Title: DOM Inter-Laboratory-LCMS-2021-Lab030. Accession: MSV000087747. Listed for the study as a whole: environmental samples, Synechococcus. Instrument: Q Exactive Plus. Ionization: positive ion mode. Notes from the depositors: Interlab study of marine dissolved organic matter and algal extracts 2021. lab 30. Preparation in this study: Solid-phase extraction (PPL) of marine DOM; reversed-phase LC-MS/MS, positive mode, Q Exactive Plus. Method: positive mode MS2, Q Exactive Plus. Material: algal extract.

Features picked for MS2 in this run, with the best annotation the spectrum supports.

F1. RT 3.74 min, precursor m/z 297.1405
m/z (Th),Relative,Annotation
72.8756,1,
84.9596,1,
152.0309,15,C5H7NNaO3+ (C7H15NO2 lost)
168.0985,20,C7H15NNaO2+ (C5H7NO3 lost)
203.1139,1,
204.9315,1,
223.0928,1,
232.9257,4,
247.1038,6,
250.9357,3,
252.1191,37,C11H19NNaO4+ (CH3NO lost)
279.1301,36,C12H20N2NaO4+ (H2O lost)
279.1609,1,
279.1729,1,
280.1142,6,C12H19NNaO5+ (NH3 lost)
297.1392,100,precursor
-> Ion C12H22N2NaO5+, likely [M+Na]+ of C12H22N2O5; structure open. Likely class: Carboxylic acids and derivatives. Confidence 0.99.
Candidates for C12H22N2O5 [M+Na]+, with the chance of each: 7-[[(4S)-4-amino-4-carboxybutanoyl]amino]heptanoic acid, NC(CCC(=O)NCCCCCCC(=O)O)C(=O)O: 17% | COC(=O)CCCCCNC(=O)CCC(N)C(=O)O (in silico): 4% | not listed: 79%

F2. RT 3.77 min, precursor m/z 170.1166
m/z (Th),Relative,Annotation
55.0179,5,C3H3O+ (C6H13NO lost)
55.0542,29,C4H7+ (C5H9NO2 lost)
57.0698,10,
58.0651,4,C3H8N+ (C6H8O2 lost)
67.0539,23,C5H7+ (C4H9NO2 lost)
69.0331,9,C4H5O+ (C5H11NO lost)
69.0695,5,C5H9+ (C4H7NO2 lost)
79.0538,32,C6H7+ (C3H9NO2 lost)
81.0694,13,C6H9+ (C3H7NO2 lost)
83.0486,4,C5H7O+ (C4H9NO lost)
83.0850,66,C6H11+ (C3H5NO2 lost)
86.0595,13,
88.9520,9,
93.0693,21,C7H9+ (C2H7NO2 lost)
97.1006,100,C7H13+ (C2H3NO2 lost)
100.0751,7,
100.1115,12,C6H14N+ (C3H2O2 lost)
107.0849,83,C8H11+ (CH5NO2 lost)
109.1005,12,
111.0798,7,C7H11O+ (C2H5NO lost)
117.0692,4,
124.1114,46,C8H14N+ (CH2O2 lost)
125.0954,94,C8H13O+ (CH3NO lost)
135.0796,39,C9H11O+ (H2O + NH3 lost)
142.1218,36,
152.1060,10,C9H14NO+ (H2O lost)
153.0900,19,C9H13O2+ (NH3 lost)
170.1165,66,precursor
-> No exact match. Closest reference: Azelaic acid, O=C(O)CCCCCCCC(=O)O ([M+H-H2O]+ 171.1016), shifted by -0.9840 (+HN -O). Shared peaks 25, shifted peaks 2. That gives C9H16NO2+. The formula is firmer than the structure.

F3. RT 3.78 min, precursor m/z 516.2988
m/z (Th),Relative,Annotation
69.0331,12,C4H5O+
80.9473,4,
83.0485,12,C5H7O+
87.0436,47,C4H7O2+
89.0591,100,C4H9O2+
99.0435,36,C5H7O2+
111.0434,29,C6H7O2+
125.0590,9,C7H9O2+
129.0540,6,C6H9O3+
131.0696,8,C6H11O3+
133.0852,61,C6H13O3+
137.0590,3,
151.0958,7,C6H15O4+
155.0693,25,C8H11O3+
173.0798,8,C8H13O4+
175.0951,5,C8H15O4+
177.1104,13,C8H17O4+
195.1220,10,C8H19O5+
199.0947,6,C10H15O4+
217.1054,3,
239.1469,3,
243.1213,3,
261.1317,3,
287.1470,8,
305.1578,10,
349.1846,3,
455.2470,6,C20H39O11+ (C2H7NO lost)
499.2718,53,C22H43O12+ (NH3 lost)
-> Tentative composition C22H46NO12+. Confidence 0.69.
Candidates for C22H42O12 [M+NH4]+, with the chance of each: OCCOCCOCCOCCOC1COC2C(OCCOCCOCCOCCO)COC12: 28% | O=C(CCCCC(=O)OCCOCCOCCOCCO)OCCOCCOCCOCCO: 6% | OCCOCCOCCOCCOCCOC1COC2C(OCCOCCOCCO)COC12 (in silico): 3% | not listed: 63%

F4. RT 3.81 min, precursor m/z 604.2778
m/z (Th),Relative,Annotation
61.0283,2,
85.0278,5,C4H5O2+
91.0383,6,C3H7O3+
97.0279,2,
97.1006,3,
107.0851,2,
125.0954,9,C8H13O+
127.0381,3,
145.0487,4,C6H9O4+
153.0905,1,
163.0590,6,C6H11O5+
171.1004,6,C9H15O3+
189.1110,20,C9H17O4+
227.1264,57,C12H19O4+
245.1370,100,C12H21O5+
263.1476,8,C12H23O6+
407.1898,2,
-> Ion C24H46NO16+, likely [M+NH4]+ of C24H42O16; structure open. Confidence 0.99.

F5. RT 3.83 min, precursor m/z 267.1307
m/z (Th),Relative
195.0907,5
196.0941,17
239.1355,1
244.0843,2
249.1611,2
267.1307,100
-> No annotation.

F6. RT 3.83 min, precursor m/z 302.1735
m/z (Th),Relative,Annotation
124.0751,5,C7H10NO+ (C11H14O2 lost)
133.1008,1,C10H13+ (C8H11NO3 lost)
150.0542,8,C8H8NO2+ (C10H16O lost)
161.0952,4,C11H13O+ (C7H11NO2 lost)
186.0910,2,C12H12NO+ (C6H12O2 lost)
198.1267,1,
204.1004,2,C12H14NO2+ (C6H10O lost)
216.1007,3,C13H14NO2+ (C5H10O lost)
218.1164,3,C13H16NO2+ (C5H8O lost)
224.1427,1,
226.1215,1,C15H16NO+ (C3H8O2 lost)
229.1089,1,
242.1153,1,
242.1529,4,C16H20NO+ (C2H4O2 lost)
246.1112,23,C14H16NO3+ (C4H8 lost)
260.1627,1,
267.1210,1,
270.1227,2,
284.1632,14,C18H22NO2+ (H2O lost)
302.1734,100,precursor
-> Ion C18H24NO3+, likely [M+H]+ of C18H23NO3; structure open. Confidence 0.96.

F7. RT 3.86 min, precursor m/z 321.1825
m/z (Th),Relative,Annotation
58.0651,2,
84.0439,28,C4H6NO+
84.0803,100,C5H10N+
86.0957,3,
102.0546,5,C4H8NO2+
102.0907,2,
144.1008,4,
158.1168,3,
169.1322,5,C9H17N2O+ (C5H12O3S lost)
229.1533,62,C11H21N2O3+ (C3H8OS lost)
257.1844,76,C13H25N2O3+ (CH4OS lost)
276.1250,3,
303.1311,3,
303.1717,3,
321.1818,40,precursor
-> Ion C14H29N2O4S+; neutral C14H28N2O4S, RDBE 2; structure open.

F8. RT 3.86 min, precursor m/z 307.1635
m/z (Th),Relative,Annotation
216.1243,2,
229.1323,6,C14H17N2O+ (C2H6O3 lost)
247.1427,2,
260.1140,1,
275.1374,100,C15H19N2O3+ (CH4O lost)
289.1530,16,C16H21N2O3+ (H2O lost)
307.1638,53,precursor
-> Ion C16H23N2O4+, likely [M+H]+ of C16H22N2O4; structure open. Confidence 0.76.

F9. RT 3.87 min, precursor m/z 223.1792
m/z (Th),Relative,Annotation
58.0651,2,
60.0808,1,
70.0648,6,C4H8N+ (C9H15NO lost)
79.0538,1,
85.0754,1,
93.0693,5,C7H9+ (C6H14N2O lost)
97.0755,6,C5H9N2+ (C8H14O lost)
99.0435,1,
109.1005,3,C8H13+ (C5H10N2O lost)
121.0641,4,C8H9O+ (C5H14N2 lost)
122.0595,1,
125.0591,2,
136.0750,1,
145.1004,1,
149.0592,1,
163.0744,1,
163.1106,5,C11H15O+ (C2H8N2 lost)
164.1060,11,C10H14NO+ (C3H9N lost)
164.1424,2,
165.0537,7,
177.1262,1,
181.1208,2,
187.1104,2,
192.1372,66,C12H18NO+ (CH5N lost)
199.9956,1,
205.1213,5,
205.1395,1,
223.1791,100,precursor
-> Ion C13H23N2O+, likely [M+H]+ of C13H22N2O; structure open. Confidence 0.93.

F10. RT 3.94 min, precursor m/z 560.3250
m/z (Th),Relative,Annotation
69.0332,15,C4H5O+
73.0282,5,C3H5O2+
83.0488,9,C5H7O+
87.0436,37,C4H7O2+
89.0591,100,C4H9O2+
95.0485,5,C6H7O+
99.0435,29,C5H7O2+
111.0434,20,C6H7O2+
125.0588,9,C7H9O2+
129.0540,4,
131.0696,7,C6H11O3+
133.0852,63,C6H13O3+
137.0588,4,C8H9O2+
151.0955,4,
155.0694,25,C8H11O3+
173.0797,8,C8H13O4+
175.0953,4,
177.1112,18,C8H17O4+
195.1221,6,C8H19O5+
199.0952,6,C10H15O4+
243.1208,4,C12H19O5+
305.1582,8,C14H25O7+
349.1826,5,
398.2512,4,
455.2477,4,
499.2733,5,C22H43O12+ (C2H7NO lost)
543.2982,39,C24H47O13+ (NH3 lost)
560.3183,4,precursor
-> Ion C24H50NO13+, likely [M+NH4]+ of C24H46O13; structure open. Confidence 0.98.

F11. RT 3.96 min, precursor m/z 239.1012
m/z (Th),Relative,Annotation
89.0592,3,
111.0795,1,
134.0595,1,
148.0383,1,
162.0540,14,C9H8NO2+ (C2H7NO2 lost)
178.0853,6,C10H12NO2+ (CH3NO2 lost)
179.0806,5,C9H11N2O2+ (C2H4O2 lost)
180.0646,4,
190.0487,34,C10H8NO3+ (CH7NO lost)
194.0800,2,
207.0752,100,C10H11N2O3+ (CH4O lost)
208.0592,47,C10H10NO4+ (CH5N lost)
221.1145,1,
221.1641,2,
222.0747,11,C11H12NO4+ (NH3 lost)
239.1009,4,precursor
-> Ion formula C11H15N2O4+; adduct and structure open. Confidence 1.00.

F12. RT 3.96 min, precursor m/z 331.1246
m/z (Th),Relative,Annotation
72.0803,1,
80.9474,1,
84.0804,1,
99.0435,1,
152.0309,13,C5H7NNaO3+ (C10H13NO2 lost)
202.0826,39,C10H13NNaO2+ (C5H7NO3 lost)
237.0978,2,C13H14N2NaO+ (C2H6O4 lost)
253.0959,1,
267.1253,1,
271.0854,1,
281.0882,7,
286.0708,1,
286.1032,39,C14H17NNaO4+ (CH3NO lost)
313.1135,39,C15H18N2NaO4+ (H2O lost)
313.1512,1,
314.0979,7,C15H17NNaO5+ (NH3 lost)
331.1246,100,precursor
-> Ion C15H20N2NaO5+, likely [M+Na]+ of C15H20N2O5; structure open. Likely class: Carboxylic acids and derivatives. Confidence 0.98.
Candidates for C15H20N2O5 [M+Na]+, with the chance of each: COC(=O)C(Cc1ccccc1)NC(=O)CCC(N)C(=O)O (in silico): 10% | NC(CCC(=O)NC(CCc1ccccc1)C(=O)O)C(=O)O: 8% | not listed: 82%

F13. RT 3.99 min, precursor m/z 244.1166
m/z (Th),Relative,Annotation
55.0178,1,
70.0648,20,C4H8N+ (C7H10O5 lost)
85.0641,1,
87.0435,4,
112.0749,2,
115.0383,35,C5H7O3+ (C6H11NO2 lost)
124.0750,5,C7H10NO+ (C4H8O4 lost)
130.0855,19,C6H12NO2+ (C5H6O3 lost)
152.0697,5,C8H10NO2+ (C3H8O3 lost)
184.0958,16,C9H14NO3+ (C2H4O2 lost)
212.0905,100,C10H14NO4+ (CH4O lost)
212.1243,1,
226.1576,1,
229.1081,1,
244.1160,4,precursor
-> Ion C11H18NO5+, likely [M+H]+ of C11H17NO5; structure open. Likely class: Carboxylic acids and derivatives. Confidence 0.77.
Candidates for C11H17NO5 [M+H]+, with the chance of each: methyl 1-(4-methoxy-4-oxobutanoyl)pyrrolidine-2-carboxylate, COC(=O)CCC(=O)N1CCCC1C(=O)OC: 27% | not listed: 73%

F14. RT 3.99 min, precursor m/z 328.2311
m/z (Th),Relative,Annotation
59.0491,100,C3H7O+
73.0644,3,
84.0803,1,
85.0642,1,
87.0434,3,
89.0591,15,C4H9O2+
103.0748,94,C5H11O2+
111.0433,1,
117.0901,3,
126.0906,3,
133.0852,7,C6H13O3+ (C8H21NO4 lost)
147.1007,68,C7H15O3+ (C7H19NO4 lost)
177.1111,2,
189.0900,7,
191.1263,4,
193.0481,3,
220.0962,1,
235.1524,1,
242.1153,1,
247.1312,4,
253.1633,3,
264.8708,3,
266.1927,2,
282.1880,4,
284.2034,7,
301.0036,3,
310.2005,3,
311.2045,17,C14H31O7+ (NH3 lost)
-> Ion C14H34NO7+, likely [M+NH4]+ of C14H30O7; structure open. Likely class: Organooxygen compounds. Confidence 0.99.
Candidates for C14H30O7 [M+NH4]+, with the chance of each: COCCOCCOCCOCCOCCOCCOC: 47% | not listed: 53%

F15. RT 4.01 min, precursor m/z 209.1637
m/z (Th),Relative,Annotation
70.0648,9,C4H8N+ (C8H13NO lost)
71.0488,2,
93.0694,1,
99.0435,2,
107.0849,2,
109.1006,1,
121.1005,2,
123.0797,4,C8H11O+ (C4H10N2 lost)
125.0954,1,
133.1006,2,
135.0796,1,
149.0951,3,
150.0905,14,C9H12NO+ (C3H9N lost)
151.1111,2,
178.1216,100,C11H16NO+ (CH5N lost)
179.1250,2,
180.1374,1,
181.1328,1,
192.1004,1,
192.1358,1,
209.1638,30,precursor
-> Ion formula C12H21N2O+; adduct and structure open. Confidence 0.99.

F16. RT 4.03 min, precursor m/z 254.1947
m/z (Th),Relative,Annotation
59.0491,38,C3H7O+ (C8H21NO4 lost)
84.9591,2,
87.0436,3,
103.0747,100,C5H11O2+ (C6H17NO3 lost)
117.0902,4,C6H13O2+ (C5H15NO3 lost)
121.0854,3,
161.1162,10,C8H17O3+ (C3H11NO2 lost)
166.0850,2,
194.0804,2,
194.1155,3,
198.0803,3,
208.1319,2,
209.0475,1,
213.0418,6,
227.0576,6,
231.0299,1,
231.0522,13,
236.0908,1,
236.1269,6,
236.1549,3,
237.1683,17,C11H25O5+ (NH3 lost)
245.0682,5,
249.0628,5,
-> Ion C11H28NO5+, likely [M+NH4]+ of C11H24O5; structure open. Likely class: Organooxygen compounds. Confidence 0.96.
Candidates for C11H24O5 [M+NH4]+, with the chance of each: 1-[1-[2-(2-methoxyethoxy)ethoxy]propan-2-yloxy]propan-2-ol, COCCOCCOCC(C)OCC(C)O: 9% | COCCOCCCOCCOCCOC (in silico): 6% | COCCOCCOCC(C)OCCOC (in silico): 3% | not listed: 82%

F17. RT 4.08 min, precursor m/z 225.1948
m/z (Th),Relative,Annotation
71.8978,1,
95.0486,1,
99.0435,2,
149.0953,1,
151.0750,2,
151.1221,52,C9H15N2+ (C4H10O lost)
166.0570,2,
202.0912,4,
207.1537,2,
207.1844,100,C13H23N2+ (H2O lost)
208.1872,2,
220.1018,2,
225.1946,47,precursor
-> Ion C13H25N2O+, likely [M+H]+ of C13H24N2O; structure open. Confidence 0.77.

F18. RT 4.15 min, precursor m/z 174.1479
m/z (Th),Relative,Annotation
55.0542,3,
83.0850,5,C6H11+ (C3H9NO2 lost)
97.1006,11,C7H13+ (C2H7NO2 lost)
100.1114,100,C6H14N+ (C3H6O2 lost)
101.1147,1,
107.0848,1,
125.0953,10,C8H13O+ (CH7NO lost)
157.1213,3,
174.1478,13,precursor
-> Ion C9H20NO2+, likely [M+H]+ of C9H19NO2; structure open. Confidence 0.98.

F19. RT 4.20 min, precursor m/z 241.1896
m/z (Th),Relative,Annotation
71.0487,2,
81.0694,2,
84.9591,2,
95.0849,2,
99.0435,12,C5H7O2+ (C8H18N2 lost)
101.1067,4,C5H13N2+ (C8H12O2 lost)
107.0850,4,C8H11+ (C5H14N2O2 lost)
112.0385,5,C5H6NO2+ (C8H19N lost)
115.1224,2,
121.0641,2,
123.0798,4,C8H11O+ (C5H14N2O lost)
125.0954,5,C8H13O+ (C5H12N2O lost)
140.0698,65,C7H10NO2+ (C6H15N lost)
141.0900,3,
163.0746,2,
163.1106,3,C11H15O+ (C2H10N2O lost)
181.0855,2,
181.1199,2,
193.1697,2,
196.0594,5,
205.1199,2,
209.0787,2,
218.0776,3,
223.1319,3,
223.1791,21,C13H23N2O+ (H2O lost)
224.1621,2,
236.0875,2,
241.1895,100,precursor
-> Tentative composition C13H25N2O2+. Confidence 0.79.

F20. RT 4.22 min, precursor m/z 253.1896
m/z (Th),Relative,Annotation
95.0849,1,
107.0849,1,
165.1377,15,C10H17N2+ (C4H8O2 lost)
166.1454,9,
193.1333,1,
193.1689,11,C12H21N2+ (C2H4O2 lost)
195.1485,1,
204.0642,1,
207.1839,1,C13H23N2+ (CH2O2 lost)
221.0928,1,
235.0946,1,
235.1791,15,C14H23N2O+ (H2O lost)
253.1895,100,precursor
-> Tentative composition C14H25N2O2+. Confidence 0.69.

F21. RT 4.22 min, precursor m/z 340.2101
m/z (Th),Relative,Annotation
70.0647,3,C4H8N+
80.9474,1,
130.0855,12,C6H12NO2+
136.0750,1,
150.0905,1,
166.1215,1,
183.1119,2,
198.1114,1,
204.1372,1,
204.1735,1,
209.1630,1,
234.1474,2,C14H20NO2+ (C4H10O3 lost)
246.1474,1,
248.1629,5,C15H22NO2+ (C3H8O3 lost)
262.1424,1,
264.1579,4,C15H22NO3+ (C3H8O2 lost)
276.1935,3,C17H26NO2+ (CH2O2 + H2O lost)
280.1533,1,
280.1999,1,
286.1788,2,C18H24NO2+ (3 H2O lost)
304.1625,1,
304.1888,34,C18H26NO3+ (2 H2O lost)
322.1994,37,C18H28NO4+ (H2O lost)
322.2437,2,
340.2101,100,precursor
-> Ion C18H30NO5+, likely [M+H]+ of C18H29NO5; structure open. Confidence 0.96.

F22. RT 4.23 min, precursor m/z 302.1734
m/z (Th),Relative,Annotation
84.9590,1,
95.0485,1,C6H7O+
99.0433,1,C5H7O2+
116.0701,1,C5H10NO2+ (C13H14O lost)
124.0750,5,C7H10NO+ (C11H14O2 lost)
133.1004,3,C10H13+ (C8H11NO3 lost)
150.0540,8,C8H8NO2+ (C10H16O lost)
153.0902,1,C9H13O2+ (C9H11NO lost)
158.0953,1,
161.0950,4,C11H13O+ (C7H11NO2 lost)
176.1062,1,
186.0903,2,C12H12NO+ (C6H12O2 lost)
203.0923,1,
204.1004,2,C12H14NO2+ (C6H10O lost)
216.1013,2,C13H14NO2+ (C5H10O lost)
218.1163,4,C13H16NO2+ (C5H8O lost)
224.1416,1,
226.1210,1,C15H16NO+ (C3H8O2 lost)
241.1448,1,
242.1523,3,C16H20NO+ (C2H4O2 lost)
246.1111,23,C14H16NO3+ (C4H8 lost)
249.1466,1,
260.1625,1,
267.1210,1,
267.1572,2,
284.1628,16,C18H22NO2+ (H2O lost)
284.2180,1,
302.1732,100,precursor
-> Ion C18H24NO3+, likely [M+H]+ of C18H23NO3; structure open. Confidence 0.95.
